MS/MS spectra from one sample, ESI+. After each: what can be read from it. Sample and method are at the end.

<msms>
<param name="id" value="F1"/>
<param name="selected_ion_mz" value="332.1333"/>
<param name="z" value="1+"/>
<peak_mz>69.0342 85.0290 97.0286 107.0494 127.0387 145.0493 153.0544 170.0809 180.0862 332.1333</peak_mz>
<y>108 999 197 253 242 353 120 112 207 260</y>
<ion>"C4H5O+" "C4H5O2+" "C5H5O2+" "C7H7O+" "C6H7O3+" "C6H9O4+" "C8H9O3+" "C8H12NO3+" "C6H14NO5+" "C14H22NO8+ (precursor)"</ion>
</msms>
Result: The ion is C14H22NO8+. Likely class: Organooxygen compounds. tR 38 s.

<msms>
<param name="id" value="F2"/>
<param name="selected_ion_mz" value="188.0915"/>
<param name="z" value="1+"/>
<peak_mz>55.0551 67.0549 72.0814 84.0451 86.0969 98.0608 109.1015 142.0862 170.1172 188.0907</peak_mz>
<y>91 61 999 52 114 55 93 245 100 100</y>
<ion>"C4H7+" "C5H7+" "C4H10N+" "C4H6NO+" "C5H12N+" "C5H8NO+" "" "C7H12NO2+" "" "C8H14NO4+ (precursor)"</ion>
</msms>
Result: The ion is C8H14NO4+. Possibly formed in the source. tR 39 s.

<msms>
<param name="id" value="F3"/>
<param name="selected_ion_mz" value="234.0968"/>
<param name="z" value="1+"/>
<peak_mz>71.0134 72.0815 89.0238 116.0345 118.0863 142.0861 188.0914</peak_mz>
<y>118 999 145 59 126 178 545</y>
<ion>"C3H3O2+" "C4H10N+" "C3H5O3+" "C4H6NO3+" "C5H12NO2+" "C7H12NO2+" "C8H14NO4+"</ion>
</msms>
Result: Likely formula C9H15NO6 ([M+H]+, ion C9H16NO6+). Likely class: Carboxylic acids and derivatives. tR 39 s.
Candidates for C9H15NO6 [M+H]+, with the chance of each: CC(C)C(NC(=O)CC(O)C(=O)O)C(=O)O, p=0.45 | CC(C)C(NC(=O)C(O)CC(=O)O)C(=O)O, p=0.26 | none of these, p=0.29

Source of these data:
Organism or sample type: Solanum tuberosum
Acquired on: Orbitrap
Material: tuber skin (periderm)
Extract: methanol with 1% acetic acid
